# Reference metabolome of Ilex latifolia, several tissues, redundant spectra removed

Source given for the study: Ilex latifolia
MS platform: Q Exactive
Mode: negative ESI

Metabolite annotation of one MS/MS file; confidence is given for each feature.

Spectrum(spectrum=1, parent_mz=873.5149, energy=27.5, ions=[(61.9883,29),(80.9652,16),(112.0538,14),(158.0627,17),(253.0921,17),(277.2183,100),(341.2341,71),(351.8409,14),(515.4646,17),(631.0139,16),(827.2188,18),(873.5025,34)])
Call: Not annotated.

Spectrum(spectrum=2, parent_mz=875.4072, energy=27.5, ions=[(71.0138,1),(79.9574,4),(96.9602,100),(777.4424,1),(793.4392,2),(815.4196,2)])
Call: No confident match or formula.

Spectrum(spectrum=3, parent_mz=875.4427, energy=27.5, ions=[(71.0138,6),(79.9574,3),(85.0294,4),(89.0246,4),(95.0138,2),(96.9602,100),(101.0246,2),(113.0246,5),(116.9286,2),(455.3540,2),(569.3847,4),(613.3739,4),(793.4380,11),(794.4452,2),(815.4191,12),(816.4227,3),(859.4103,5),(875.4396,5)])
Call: No confident match or formula.

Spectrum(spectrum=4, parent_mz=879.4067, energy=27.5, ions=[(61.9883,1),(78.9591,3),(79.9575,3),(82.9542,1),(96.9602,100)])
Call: No annotation.

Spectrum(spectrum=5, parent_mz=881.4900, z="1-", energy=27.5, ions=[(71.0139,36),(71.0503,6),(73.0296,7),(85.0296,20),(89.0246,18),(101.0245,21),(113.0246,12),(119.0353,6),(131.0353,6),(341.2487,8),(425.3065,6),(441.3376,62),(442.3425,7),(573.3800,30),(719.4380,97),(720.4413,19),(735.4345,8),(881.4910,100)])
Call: Likely formula C46H74O16 ([M-H]-, ion C46H73O16-).
Possible structures for C46H74O16 [M-H]- (probability): C=C(C)C1CCC2(C(=O)O)CCC3(C)C(CCC4C5(C)CCC(OC6OCC(OC7OC(CO)C(O)C(O)C7O)C(O)C6OC6C(O)C(C)OC(O)C6O)C(C)C5CCC43C)C12, p=8% | CC(=O)C(C)(O)CCC1=CC2=CCC3C4(C)CCC(OC5OCC(O)C(OC6OC(CO)C(O)C(O)C6O)C5OC5OC(C)C(O)C(O)C5O)C(C)(C)C4CCC3(C)C2(C)CC1, p=4% | other, p=88%
Peak formulas, by exact mass: 881.4910: C46H73O16- precursor | 735.4345: C40H63O12- (loss of C6H10O4) | 719.4380: C40H63O11- (loss of C6H10O5) | 573.3800: C34H53O7- | 441.3376: C29H45O3- | 425.3065: C28H41O3- | 341.2487: C23H33O2- | 131.0353: C5H7O4- | 119.0353: C4H7O4- | 113.0246: C5H5O3- | 101.0245: C4H5O3- | 89.0246: C3H5O3- | 85.0296: C4H5O2- | 73.0296: C3H5O2- | 71.0503: C4H7O- | 71.0139: C3H3O2-

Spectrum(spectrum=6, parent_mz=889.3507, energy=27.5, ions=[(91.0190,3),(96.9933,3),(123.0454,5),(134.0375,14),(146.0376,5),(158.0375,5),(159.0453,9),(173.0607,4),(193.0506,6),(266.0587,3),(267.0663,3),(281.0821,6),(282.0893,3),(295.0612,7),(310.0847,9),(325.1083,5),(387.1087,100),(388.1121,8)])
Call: Not annotated.

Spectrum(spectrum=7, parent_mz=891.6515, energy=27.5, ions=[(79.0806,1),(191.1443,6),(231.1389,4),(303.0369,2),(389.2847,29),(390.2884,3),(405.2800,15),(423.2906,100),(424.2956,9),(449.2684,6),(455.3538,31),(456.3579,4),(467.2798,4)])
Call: No confident match or formula.

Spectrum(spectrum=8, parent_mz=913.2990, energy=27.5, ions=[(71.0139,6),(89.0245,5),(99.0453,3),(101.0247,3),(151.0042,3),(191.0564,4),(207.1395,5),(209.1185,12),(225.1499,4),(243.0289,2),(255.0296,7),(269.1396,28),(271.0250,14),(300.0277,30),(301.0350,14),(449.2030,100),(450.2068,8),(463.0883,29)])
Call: Not annotated.

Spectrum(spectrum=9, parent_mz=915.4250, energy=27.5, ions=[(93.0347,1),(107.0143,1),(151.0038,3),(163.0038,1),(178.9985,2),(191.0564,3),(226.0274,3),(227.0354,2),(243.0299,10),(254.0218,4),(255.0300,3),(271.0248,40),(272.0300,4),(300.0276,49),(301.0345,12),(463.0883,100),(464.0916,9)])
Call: No annotation.

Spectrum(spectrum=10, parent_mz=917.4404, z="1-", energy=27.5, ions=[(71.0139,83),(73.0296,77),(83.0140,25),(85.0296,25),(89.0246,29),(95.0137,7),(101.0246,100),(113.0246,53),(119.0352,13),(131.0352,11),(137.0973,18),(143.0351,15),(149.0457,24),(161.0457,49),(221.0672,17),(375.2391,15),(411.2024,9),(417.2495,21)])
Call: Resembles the [M-H]- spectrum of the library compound (COC1C(O)C(OC2CCC3(C)C(CCC45CCC6C7(COC(=O)C7)OC4(O)C6(C)CCC35)C2)OC(C)C1OC1OC(CO)C(OC2OC(CO)C(O)C(O)C2O)C(O)C1O, m/z 873.4126); the precursor differs by +C2H4O. Ion C44H69O20-, neutral C44H70O20. The scaffold is a hypothesis.
Peak formulas, by exact mass: 221.0672: C8H13O7- | 161.0457: C6H9O5- | 143.0351: C6H7O4- | 131.0352: C5H7O4- | 119.0352: C4H7O4- | 113.0246: C5H5O3- | 101.0246: C4H5O3- | 95.0137: C5H3O2- | 89.0246: C3H5O3- | 85.0296: C4H5O2- | 83.0140: C4H3O2- | 73.0296: C3H5O2- | 71.0139: C3H3O2-

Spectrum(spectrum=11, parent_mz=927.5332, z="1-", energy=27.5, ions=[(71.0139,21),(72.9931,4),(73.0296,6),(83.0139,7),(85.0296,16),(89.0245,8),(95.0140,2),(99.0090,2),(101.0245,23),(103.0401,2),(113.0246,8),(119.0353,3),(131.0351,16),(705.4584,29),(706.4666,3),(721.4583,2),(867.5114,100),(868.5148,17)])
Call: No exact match. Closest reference: 26-(Hexopyranosyloxy)-1,21-dihydroxy-9,19-cyclolanost-24-en-3-yl hexopyranoside, CC(=CCCC(CO)C1CCC2(C)C3CCC4C(C)(C)C(OC5OC(CO)C(O)C(O)C5O)CC(O)C45CC35CCC12C)COC1OC(CO)C(O)C(O)C1O ([M+CH3COO]- 857.4904), shifted by +70.0419 (+C4H6O). Formula C46H76O15, [M+CH3COO]-. The link is tentative.
Peak formulas, by exact mass: 867.5114: C46H75O15- (loss of C2H4O2) | 705.4584: C40H65O10- | 119.0353: C4H7O4- | 113.0246: C5H5O3- | 101.0245: C4H5O3- | 89.0245: C3H5O3- | 85.0296: C4H5O2-

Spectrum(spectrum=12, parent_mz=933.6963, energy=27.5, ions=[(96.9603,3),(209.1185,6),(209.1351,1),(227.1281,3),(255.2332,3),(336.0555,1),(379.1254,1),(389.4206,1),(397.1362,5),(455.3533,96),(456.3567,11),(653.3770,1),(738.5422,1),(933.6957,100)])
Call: No annotation.

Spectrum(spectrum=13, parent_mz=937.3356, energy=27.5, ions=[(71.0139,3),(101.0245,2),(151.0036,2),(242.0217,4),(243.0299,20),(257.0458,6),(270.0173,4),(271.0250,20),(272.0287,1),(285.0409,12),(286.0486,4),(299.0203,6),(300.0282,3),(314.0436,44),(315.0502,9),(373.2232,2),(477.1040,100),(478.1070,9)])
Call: No confident match or formula.

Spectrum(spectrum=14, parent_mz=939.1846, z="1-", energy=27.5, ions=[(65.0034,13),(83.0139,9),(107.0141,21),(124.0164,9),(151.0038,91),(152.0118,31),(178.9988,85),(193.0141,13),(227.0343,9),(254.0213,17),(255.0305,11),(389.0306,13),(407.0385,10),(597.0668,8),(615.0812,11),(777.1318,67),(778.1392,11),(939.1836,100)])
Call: Likely formula C43H40O24 ([M-H]-, ion C43H39O24-).
Peak formulas, by exact mass: 939.1836: C43H39O24- precursor | 778.1392: C37H30O19-• | 777.1318: C37H29O19- (loss of C6H10O5) | 193.0141: C9H5O5- | 152.0118: C7H4O4-• | 83.0139: C4H3O2- | 65.0034: C4HO-

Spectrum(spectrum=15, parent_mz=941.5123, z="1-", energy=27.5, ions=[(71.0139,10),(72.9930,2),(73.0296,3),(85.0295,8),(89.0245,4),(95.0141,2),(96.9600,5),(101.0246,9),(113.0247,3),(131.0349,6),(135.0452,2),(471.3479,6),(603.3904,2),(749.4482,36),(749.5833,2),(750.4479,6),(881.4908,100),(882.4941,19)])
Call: Likely formula C46H74O16 ([M+CH3COO]-, ion C48H77O18-).
Peak formulas, by exact mass: 881.4908: C46H73O16- (loss of C2H4O2) | 749.4482: C41H65O12- (loss of C7H12O6) | 471.3479: C30H47O4- | 131.0349: C5H7O4- | 101.0246: C4H5O3- | 85.0295: C4H5O2- | 71.0139: C3H3O2-

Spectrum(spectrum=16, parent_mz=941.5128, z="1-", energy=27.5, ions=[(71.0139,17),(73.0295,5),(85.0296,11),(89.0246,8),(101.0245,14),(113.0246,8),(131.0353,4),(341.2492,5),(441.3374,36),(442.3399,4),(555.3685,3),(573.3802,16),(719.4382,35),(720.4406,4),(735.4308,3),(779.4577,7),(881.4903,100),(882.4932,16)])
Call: Likely formula C46H74O16 ([M+CH3COO]-, ion C48H77O18-).
Peak formulas, by exact mass: 881.4903: C46H73O16- (loss of C2H4O2) | 719.4382: C40H63O11- | 573.3802: C34H53O7- | 441.3374: C29H45O3- | 341.2492: C23H33O2- | 131.0353: C5H7O4- | 113.0246: C5H5O3- | 101.0245: C4H5O3- | 89.0246: C3H5O3- | 85.0296: C4H5O2- | 73.0295: C3H5O2- | 71.0139: C3H3O2-

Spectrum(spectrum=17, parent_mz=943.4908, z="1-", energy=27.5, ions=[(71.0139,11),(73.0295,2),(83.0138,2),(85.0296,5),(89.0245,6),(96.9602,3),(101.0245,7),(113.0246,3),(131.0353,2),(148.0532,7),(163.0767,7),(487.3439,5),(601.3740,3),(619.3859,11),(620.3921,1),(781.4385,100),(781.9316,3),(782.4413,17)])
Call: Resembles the [M-H]- spectrum of 3-Ara-28-Glc-Bayogenin (CC1(C)CCC2(C(=O)OC3OC(CO)C(O)C(O)C3O)CCC3(C)C(=CCC4C5(C)CC(O)C(OC6OCC(O)C(O)C6O)C(C)(CO)C5CCC43C)C2C1, m/z 781.4380); the precursor differs by +C6H10O5. That gives C47H76O19 ([M-H]-). Suggests a hexose added (glycoside). Treat the relationship as a lead only.
Peak formulas, by exact mass: 781.4385: C41H65O14- (loss of C6H10O5) | 619.3859: C35H55O9- | 487.3439: C30H47O5- | 113.0246: C5H5O3- | 101.0245: C4H5O3- | 89.0245: C3H5O3- | 85.0296: C4H5O2- | 73.0295: C3H5O2- | 71.0139: C3H3O2-

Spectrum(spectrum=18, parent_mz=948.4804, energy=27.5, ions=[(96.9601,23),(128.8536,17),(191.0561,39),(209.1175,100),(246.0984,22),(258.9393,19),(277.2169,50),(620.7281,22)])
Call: Unknown.

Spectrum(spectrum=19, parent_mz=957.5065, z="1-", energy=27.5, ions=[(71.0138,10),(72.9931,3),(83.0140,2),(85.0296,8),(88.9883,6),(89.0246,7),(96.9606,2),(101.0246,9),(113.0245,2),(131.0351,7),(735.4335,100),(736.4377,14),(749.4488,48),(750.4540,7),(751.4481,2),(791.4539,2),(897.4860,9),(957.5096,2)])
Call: The ion is C48H77O19-.
Peak formulas, by exact mass: 957.5096: C48H77O19- precursor | 897.4860: C46H73O17- (loss of C2H4O2) | 749.4488: C41H65O12- | 735.4335: C40H63O12- | 131.0351: C5H7O4- | 101.0246: C4H5O3- | 89.0246: C3H5O3- | 88.9883: C2HO4- | 85.0296: C4H5O2- | 71.0138: C3H3O2-

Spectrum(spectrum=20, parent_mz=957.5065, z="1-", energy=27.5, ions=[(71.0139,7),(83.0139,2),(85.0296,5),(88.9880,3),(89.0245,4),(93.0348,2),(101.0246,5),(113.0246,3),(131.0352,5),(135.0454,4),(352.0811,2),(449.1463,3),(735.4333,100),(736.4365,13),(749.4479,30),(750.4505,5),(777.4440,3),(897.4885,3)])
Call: The ion is C48H77O19-.
Peak formulas, by exact mass: 749.4479: C41H65O12- | 735.4333: C40H63O12- | 135.0454: C8H7O2- | 131.0352: C5H7O4- | 101.0246: C4H5O3- | 85.0296: C4H5O2- | 71.0139: C3H3O2-

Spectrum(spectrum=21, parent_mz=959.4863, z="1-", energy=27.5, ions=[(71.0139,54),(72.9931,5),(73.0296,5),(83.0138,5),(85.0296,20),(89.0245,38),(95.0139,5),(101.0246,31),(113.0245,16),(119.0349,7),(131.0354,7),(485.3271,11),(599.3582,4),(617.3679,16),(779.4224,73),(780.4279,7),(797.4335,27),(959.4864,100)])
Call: Likely formula C47H76O20 ([M-H]-, ion C47H75O20-).
Peak formulas, by exact mass: 959.4864: C47H75O20- precursor | 797.4335: C41H65O15- (loss of C6H10O5) | 779.4224: C41H63O14- (loss of C6H12O6) | 485.3271: C30H45O5- | 131.0354: C5H7O4- | 119.0349: C4H7O4- | 113.0245: C5H5O3- | 101.0246: C4H5O3- | 95.0139: C5H3O2- | 89.0245: C3H5O3- | 85.0296: C4H5O2- | 83.0138: C4H3O2- | 73.0296: C3H5O2- | 72.9931: C2HO3- | 71.0139: C3H3O2-

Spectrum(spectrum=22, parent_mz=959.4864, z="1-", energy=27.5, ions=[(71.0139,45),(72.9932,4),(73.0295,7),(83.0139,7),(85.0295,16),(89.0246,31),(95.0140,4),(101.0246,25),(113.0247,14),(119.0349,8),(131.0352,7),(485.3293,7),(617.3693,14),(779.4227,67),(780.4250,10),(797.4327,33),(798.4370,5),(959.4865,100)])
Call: Likely formula C47H76O20 ([M-H]-, ion C47H75O20-).
Peak formulas, by exact mass: 959.4865: C47H75O20- precursor | 797.4327: C41H65O15- (loss of C6H10O5) | 779.4227: C41H63O14- (loss of C6H12O6) | 617.3693: C35H53O9- | 485.3293: C30H45O5- | 131.0352: C5H7O4- | 119.0349: C4H7O4- | 113.0247: C5H5O3- | 101.0246: C4H5O3- | 95.0140: C5H3O2- | 89.0246: C3H5O3- | 85.0295: C4H5O2- | 83.0139: C4H3O2- | 73.0295: C3H5O2- | 72.9932: C2HO3- | 71.0139: C3H3O2-

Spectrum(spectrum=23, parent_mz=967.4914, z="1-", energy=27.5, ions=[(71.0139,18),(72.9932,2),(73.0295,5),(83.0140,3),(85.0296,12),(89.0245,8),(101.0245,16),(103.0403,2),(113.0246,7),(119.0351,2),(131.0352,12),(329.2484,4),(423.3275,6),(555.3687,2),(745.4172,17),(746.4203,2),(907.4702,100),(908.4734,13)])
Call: The ion is C49H75O19-.
Peak formulas, by exact mass: 907.4702: C47H71O17- (loss of C2H4O2) | 745.4172: C41H61O12- | 423.3275: C29H43O2- | 329.2484: C22H33O2- | 131.0352: C5H7O4- | 113.0246: C5H5O3- | 101.0245: C4H5O3- | 89.0245: C3H5O3- | 85.0296: C4H5O2- | 73.0295: C3H5O2- | 71.0139: C3H3O2-

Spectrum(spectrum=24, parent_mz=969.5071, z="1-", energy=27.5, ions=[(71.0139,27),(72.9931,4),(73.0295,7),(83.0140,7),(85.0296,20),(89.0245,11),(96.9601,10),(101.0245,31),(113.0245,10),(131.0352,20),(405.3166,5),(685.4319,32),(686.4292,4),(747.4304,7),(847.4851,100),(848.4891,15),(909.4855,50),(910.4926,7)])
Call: The ion is C49H77O19-.
Peak formulas, by exact mass: 909.4855: C47H73O17- (loss of C2H4O2) | 847.4851: C46H71O14- (loss of C3H6O5) | 685.4319: C40H61O9- | 405.3166: C29H41O- | 131.0352: C5H7O4- | 113.0245: C5H5O3- | 101.0245: C4H5O3- | 89.0245: C3H5O3- | 85.0296: C4H5O2- | 83.0140: C4H3O2- | 73.0295: C3H5O2- | 71.0139: C3H3O2-

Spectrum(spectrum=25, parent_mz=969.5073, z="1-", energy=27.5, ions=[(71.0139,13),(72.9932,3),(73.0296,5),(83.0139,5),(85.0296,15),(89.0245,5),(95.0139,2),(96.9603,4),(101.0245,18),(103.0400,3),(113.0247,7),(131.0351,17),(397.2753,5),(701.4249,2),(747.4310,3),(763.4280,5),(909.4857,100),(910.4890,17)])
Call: The ion is C49H77O19-.
Peak formulas, by exact mass: 909.4857: C47H73O17- (loss of C2H4O2) | 763.4280: C41H63O13- | 397.2753: C26H37O3- | 131.0351: C5H7O4- | 113.0247: C5H5O3- | 101.0245: C4H5O3- | 89.0245: C3H5O3- | 85.0296: C4H5O2- | 83.0139: C4H3O2- | 73.0296: C3H5O2- | 71.0139: C3H3O2-

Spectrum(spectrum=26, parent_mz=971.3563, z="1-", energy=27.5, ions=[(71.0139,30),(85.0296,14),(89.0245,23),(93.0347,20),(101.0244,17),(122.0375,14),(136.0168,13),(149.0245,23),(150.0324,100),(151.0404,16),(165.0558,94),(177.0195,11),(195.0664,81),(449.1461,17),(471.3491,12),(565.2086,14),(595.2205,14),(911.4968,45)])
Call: Likely formula C48H60O21 ([M-H]-, ion C48H59O21-).
Possible structures for C48H60O21 [M-H]- (probability): COc1cc(C(O)C(CO)Oc2c(OC)cc(C3OCC4C(c5cc(OC)c(OC(COC6OC(CO)C(O)C(O)C6O)C(O)c6ccc(O)c(OC)c6)c(OC)c5)OCC34)cc2OC)ccc1O (in silico), p=10% | COc1cc(C(O)C(CO)Oc2c(OC)cc(C3OCC4C(c5cc(OC)c(OC(CO)C(OC6OC(CO)C(O)C(O)C6O)c6ccc(O)c(OC)c6)c(OC)c5)OCC34)cc2OC)ccc1O (in silico), p=3% | other, p=87%
Peak formulas, by exact mass: 595.2205: C32H35O11- | 565.2086: C31H33O10- | 471.3491: C30H47O4- | 449.1461: C22H25O10- | 195.0664: C10H11O4- | 177.0195: C9H5O4- | 165.0558: C9H9O3- | 151.0404: C8H7O3- | 150.0324: C8H6O3-• | 149.0245: C8H5O3- | 136.0168: C7H4O3-• | 122.0375: C7H6O2-• | 101.0244: C4H5O3- | 93.0347: C6H5O- | 89.0245: C3H5O3- | 85.0296: C4H5O2- | 71.0139: C3H3O2-

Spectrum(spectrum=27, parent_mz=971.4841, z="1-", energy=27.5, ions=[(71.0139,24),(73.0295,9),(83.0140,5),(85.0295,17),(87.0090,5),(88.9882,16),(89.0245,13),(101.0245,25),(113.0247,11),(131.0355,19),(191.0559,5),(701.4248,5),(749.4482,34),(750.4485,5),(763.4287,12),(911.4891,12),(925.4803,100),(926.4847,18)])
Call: Precursor ion composition C48H75O20-; no structure assigned.
Peak formulas, by exact mass: 925.4803: C47H73O18- (loss of CH2O2) | 763.4287: C41H63O13- | 749.4482: C41H65O12- | 191.0559: C7H11O6- | 131.0355: C5H7O4- | 113.0247: C5H5O3- | 101.0245: C4H5O3- | 89.0245: C3H5O3- | 88.9882: C2HO4- | 87.0090: C3H3O3- | 85.0295: C4H5O2- | 83.0140: C4H3O2- | 73.0295: C3H5O2- | 71.0139: C3H3O2-

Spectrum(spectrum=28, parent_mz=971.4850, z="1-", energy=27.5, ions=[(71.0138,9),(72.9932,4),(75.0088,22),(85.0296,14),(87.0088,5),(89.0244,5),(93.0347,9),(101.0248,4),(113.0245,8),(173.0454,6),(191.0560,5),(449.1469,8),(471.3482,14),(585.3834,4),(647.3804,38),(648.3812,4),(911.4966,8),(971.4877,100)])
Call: The ion is C48H75O20-.
Peak formulas, by exact mass: 971.4877: C48H75O20- precursor | 647.3804: C36H55O10- | 471.3482: C30H47O4- | 449.1469: C22H25O10- | 191.0560: C7H11O6- | 173.0454: C7H9O5- | 113.0245: C5H5O3- | 101.0248: C4H5O3- | 93.0347: C6H5O- | 89.0244: C3H5O3- | 87.0088: C3H3O3- | 85.0296: C4H5O2- | 75.0088: C2H3O3- | 72.9932: C2HO3- | 71.0138: C3H3O2-

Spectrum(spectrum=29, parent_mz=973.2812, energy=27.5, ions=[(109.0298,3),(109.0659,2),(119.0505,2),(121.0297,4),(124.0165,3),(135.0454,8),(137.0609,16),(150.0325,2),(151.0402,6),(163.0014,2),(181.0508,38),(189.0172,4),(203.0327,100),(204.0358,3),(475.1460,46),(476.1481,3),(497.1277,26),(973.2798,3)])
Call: Unassigned.
